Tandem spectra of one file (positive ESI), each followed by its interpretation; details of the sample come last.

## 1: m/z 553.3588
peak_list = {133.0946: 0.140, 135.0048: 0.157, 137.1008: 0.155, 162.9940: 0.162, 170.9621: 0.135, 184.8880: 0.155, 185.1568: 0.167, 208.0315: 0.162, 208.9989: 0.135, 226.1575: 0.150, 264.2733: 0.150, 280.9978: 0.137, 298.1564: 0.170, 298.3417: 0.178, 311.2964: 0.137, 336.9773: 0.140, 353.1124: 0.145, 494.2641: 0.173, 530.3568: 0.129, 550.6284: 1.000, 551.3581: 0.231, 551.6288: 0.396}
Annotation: Unassigned. Observed at 13.0 min.

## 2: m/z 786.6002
peak_list = {97.1066: 0.057, 125.0002: (0.066, "C2H6O4P+"), 136.0532: 0.056, 140.0705: (0.056, "C7H10NO2+"), 184.0188: 0.054, 184.0738: (1.000, "C5H15NO4P+"), 184.1725: 0.057, 185.0748: 0.137, 287.1492: 0.058, 311.7074: 0.069, 330.3039: 0.075, 339.2840: 0.053, 363.2097: 0.063, 419.2948: (0.101, "C29H39O2+"), 445.2552: 0.054, 484.2614: 0.055, 525.4017: 0.056, 570.3629: 0.060, 595.6417: (0.055, "C40H83O2+"), 603.5222: 0.057, 605.5515: (0.156, "C39H73O4+"), 786.6003: (0.158, "C44H85NO8P+ (precursor)")}
Annotation: Level 3: PC 36:2 | C44H84NO8P | [M+H]+. Observed at 8.9 min.

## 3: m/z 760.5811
peak_list = {158.9618: 0.192, 171.1362: 0.159, 184.0730: (1.000, "C5H15NO4P+"), 204.0880: 0.148, 226.9555: 0.403, 242.2839: (0.347, "C16H36N+"), 243.2873: 0.162, 246.1028: 0.138, 247.1161: 0.801, 248.1194: 0.262, 296.8603: 0.155, 319.1954: 0.138, 355.8857: 0.138, 421.8647: 0.138, 474.7423: 0.143, 488.8870: 0.166, 537.4008: 0.145, 558.7717: 0.176, 649.5695: (0.143, "C41H78O3P+"), 680.7330: 0.171, 758.6228: 0.166, 760.5847: (0.148, "C42H83NO8P+ (precursor)")}
Annotation: Lipid: PC 34:1 (C42H82NO8P, [M+H]+). Observed at 13.3 min.

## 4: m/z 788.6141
peak_list = {144.8247: 0.082, 144.9659: 0.068, 182.0285: 0.084, 184.0741: (1.000, "C5H15NO4P+"), 226.9683: 0.079, 273.1230: 0.086, 277.2615: 0.079, 281.1910: (0.083, "C20H25O+"), 302.8462: 0.070, 351.9441: 0.070, 352.2836: (0.074, "C21H38NO3+"), 378.9023: 0.101, 500.9865: 0.073, 538.4016: 0.152, 587.5522: 0.083, 592.6322: 0.079, 603.5070: 0.074, 605.5562: (0.114, "C42H71NO+•"), 606.5472: (0.170, "C38H72NO4+"), 647.4889: 0.079, 720.9183: 0.076, 788.6209: (0.210, "C44H87NO8P+ (precursor)")}
Annotation: [M+H]+ of PC 36:1, C44H86NO8P (rule-based lipid annotation). Observed at 13.3 min.

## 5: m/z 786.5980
peak_list = {88.0416: 0.083, 124.9956: 0.075, 146.9813: 0.074, 184.0741: (1.000, "C5H15NO4P+"), 185.0787: 0.131, 207.1350: 0.074, 364.1745: 0.074, 366.2501: 0.070, 393.2537: (0.069, "C23H38O3P+"), 401.2649: (0.065, "C18H42O7P+"), 406.2898: 0.079, 417.2534: (0.066, "C25H38O3P+"), 437.8030: 0.075, 502.3220: 0.076, 560.0786: 0.066, 603.6240: 0.089, 605.5418: 0.133, 632.4379: 0.075, 642.5973: (0.082, "C39H81NO3P+"), 783.2758: 0.066, 783.6375: 0.082, 786.5946: (0.207, "C44H85NO8P+ (precursor)")}
Annotation: Ion formula C44H85NO8P+; adduct and structure open. Likely class: Glycerophospholipids. Observed at 8.9 min.

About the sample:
Sample origin: Mus musculus
MS platform: maXis
Extract: methanol-water (1:1)
Method: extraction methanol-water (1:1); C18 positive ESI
Health: healthy
Sex: female
Genotype: germ free
Study: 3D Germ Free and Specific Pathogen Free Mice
Tags: mouse
